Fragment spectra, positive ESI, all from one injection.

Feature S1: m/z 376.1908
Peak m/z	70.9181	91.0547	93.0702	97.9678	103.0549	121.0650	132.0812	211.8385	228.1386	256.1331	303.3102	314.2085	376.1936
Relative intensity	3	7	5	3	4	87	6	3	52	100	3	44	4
ann	-	C7H7+	C7H9+	-	-	C8H9O+	C9H10N+	-	C15H18NO+	C16H18NO2+	-	-	precursor
-> Ion formula probably C24H26NO3+. It comes off at 3.7 min.

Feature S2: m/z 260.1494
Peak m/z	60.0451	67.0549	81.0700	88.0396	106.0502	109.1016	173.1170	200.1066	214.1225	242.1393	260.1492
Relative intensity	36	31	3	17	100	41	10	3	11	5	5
ann	C2H6NO+	C5H7+	C6H9+	C3H6NO2+	C3H8NO3+	C8H13+	-	-	-	C12H20NO4+ (H2O lost)	precursor
-> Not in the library, but it fragments like 3-hydroxynonanoyl serine (CCCCCCC(O)CC(=O)NC(CO)C(=O)O) offset by -2.0157 = -H2. (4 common, 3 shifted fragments) That gives C12H21NO5 ([M+H]+). The formula is firmer than the structure. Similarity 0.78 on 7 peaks. It comes off at 3.7 min.

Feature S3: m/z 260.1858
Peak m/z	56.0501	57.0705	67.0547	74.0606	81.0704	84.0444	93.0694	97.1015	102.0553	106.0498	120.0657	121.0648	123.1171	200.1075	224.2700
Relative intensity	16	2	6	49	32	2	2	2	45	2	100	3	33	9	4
ann	C3H6N+	-	C5H7+	C3H8NO+	C6H9+	-	-	-	C4H8NO2+	-	C4H10NO3+	-	C9H15+	-	-
-> Ion formula C13H26NO4+; adduct and structure open. Class: Carboxylic acids and derivatives. It comes off at 4.0 min.

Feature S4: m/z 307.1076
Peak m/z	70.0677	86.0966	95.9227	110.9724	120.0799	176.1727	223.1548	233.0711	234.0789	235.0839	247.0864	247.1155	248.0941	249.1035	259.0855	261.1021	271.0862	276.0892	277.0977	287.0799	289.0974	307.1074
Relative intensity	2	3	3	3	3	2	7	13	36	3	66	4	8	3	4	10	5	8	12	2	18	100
ann	-	-	-	-	-	-	-	C15H9N2O+ (C3H6O2 lost)	C15H10N2O+•	-	C16H11N2O+ (C2H4O2 lost)	-	C16H12N2O+•	C16H13N2O+ (C2H2O2 lost)	-	C17H13N2O+ (CH2O2 lost)	C18H11N2O+ (2 H2O lost)	C17H12N2O2+•	C17H13N2O2+ (CH2O lost)	-	C18H13N2O2+ (H2O lost)	precursor
-> Ion C18H15N2O3+, likely [M+H]+ of C18H14N2O3; structure open. It comes off at 3.3 min.

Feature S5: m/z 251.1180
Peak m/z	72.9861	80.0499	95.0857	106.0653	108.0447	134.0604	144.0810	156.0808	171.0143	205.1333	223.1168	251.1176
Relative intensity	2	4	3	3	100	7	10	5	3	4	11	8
ann	-	C5H6N+	-	-	C6H6NO+	C8H8NO+	C10H10N+	C11H10N+ (C5H5NO lost)	-	-	-	precursor
-> Ion C16H15N2O+, likely [M+H]+ of C16H14N2O; structure open. It comes off at 3.9 min.
Candidates for C16H14N2O [M+H]+, with the chance of each: 0.16 O=Cc1ccc2n1CCc1c([nH]c3ccccc13)C2; 0.05 O=Cc1ccc2n1C(c1c[nH]c3ccccc13)CC2 (in silico); 0.79 something else

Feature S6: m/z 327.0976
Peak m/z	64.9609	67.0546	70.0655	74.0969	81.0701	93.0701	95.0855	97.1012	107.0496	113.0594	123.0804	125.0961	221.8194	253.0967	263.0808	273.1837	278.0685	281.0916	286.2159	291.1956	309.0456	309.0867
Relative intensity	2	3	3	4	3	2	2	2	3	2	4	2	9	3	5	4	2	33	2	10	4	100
ann	-	-	-	-	-	-	-	-	-	-	-	-	-	-	-	-	-	-	-	-	-	C17H13N2O4+ (H2O lost)
-> Ion C17H15N2O5+, likely [M+H]+ of C17H14N2O5; structure open. It comes off at 3.7 min.

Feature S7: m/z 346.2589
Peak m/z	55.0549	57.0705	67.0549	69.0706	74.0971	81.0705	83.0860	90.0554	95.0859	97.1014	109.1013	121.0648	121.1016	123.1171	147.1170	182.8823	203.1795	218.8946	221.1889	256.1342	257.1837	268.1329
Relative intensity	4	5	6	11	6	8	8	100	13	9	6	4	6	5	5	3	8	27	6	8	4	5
ann	C4H7+	C4H9+	C5H7+	C5H9+	C4H12N+	C6H9+	C6H11+	C3H8NO2+	C7H11+	C7H13+	C8H13+	C8H9O+	C9H13+	C9H15+	C11H15+	-	C15H23+	-	-	-	-	-
-> Ion C18H36NO5+, likely [M+H]+ of C18H35NO5; structure open. Class: Carboxylic acids and derivatives. It comes off at 3.8 min.

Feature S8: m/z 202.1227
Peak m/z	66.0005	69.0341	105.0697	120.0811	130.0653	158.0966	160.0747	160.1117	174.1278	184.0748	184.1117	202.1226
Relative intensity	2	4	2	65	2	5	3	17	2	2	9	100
ann	-	C4H5O+	-	C8H10N+ (C5H6O lost)	-	C11H12N+ (C2H4O lost)	-	C11H14N+ (C2H2O lost)	-	-	C13H14N+ (H2O lost)	precursor
-> Ion formula C13H16NO+; adduct and structure open. It comes off at 3.5 min.

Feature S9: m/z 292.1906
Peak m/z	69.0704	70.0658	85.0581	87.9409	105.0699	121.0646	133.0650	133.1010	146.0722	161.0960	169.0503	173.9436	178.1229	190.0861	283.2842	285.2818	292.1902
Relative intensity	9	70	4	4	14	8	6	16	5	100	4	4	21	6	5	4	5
ann	C5H9+	C4H8N+	-	-	C8H9+	C8H9O+	C9H9O+	C10H13+	-	C11H13O+	-	-	C11H16NO+	C11H12NO2+	-	-	precursor
-> Ion C17H26NO3+, likely [M+H]+ of C17H25NO3; structure open. It comes off at 4.0 min.

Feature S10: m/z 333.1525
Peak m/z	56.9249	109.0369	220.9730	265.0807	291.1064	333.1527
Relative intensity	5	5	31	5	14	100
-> Unknown. It comes off at 3.9 min.

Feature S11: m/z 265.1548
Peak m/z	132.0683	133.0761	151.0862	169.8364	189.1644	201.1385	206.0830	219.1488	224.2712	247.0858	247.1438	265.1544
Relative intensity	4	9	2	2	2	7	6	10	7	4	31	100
ann	C8H8N2+•	C8H9N2+	C8H11N2O+	-	-	C13H17N2+ (CH2O2 + H2O lost)	-	C13H19N2O+ (CH2O2 lost)	-	-	C14H19N2O2+ (H2O lost)	precursor
-> Ion C14H21N2O3+, likely [M+H]+ of C14H20N2O3; structure open. It comes off at 3.4 min.

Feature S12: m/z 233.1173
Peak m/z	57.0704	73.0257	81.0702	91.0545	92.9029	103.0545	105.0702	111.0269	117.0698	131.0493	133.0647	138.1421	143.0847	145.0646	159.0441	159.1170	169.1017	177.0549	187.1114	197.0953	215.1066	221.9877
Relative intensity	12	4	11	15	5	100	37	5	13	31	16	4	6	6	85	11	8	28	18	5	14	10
ann	C4H9+	-	C6H9+	C7H7+	-	C8H7+	C8H9+	-	C9H9+	C9H7O+	C9H9O+	-	-	C10H9O+ (C4H8O2 lost)	C10H7O2+ (C4H10O lost)	C12H15+ (C2H2O3 lost)	C13H13+ (CH2O2 + H2O lost)	C10H9O3+ (C4H8 lost)	C13H15O+ (CH2O2 lost)	-	C14H15O2+ (H2O lost)	-
-> Ion formula C14H17O3+; adduct and structure open. It comes off at 3.8 min.

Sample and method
The study covers: Botrytis cinerea, Bacillus subtilis
Mass spectrometer: Q Exactive HF
Sample: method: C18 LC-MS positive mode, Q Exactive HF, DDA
Title: Botrytis-Bacillus - Interaction
MassIVE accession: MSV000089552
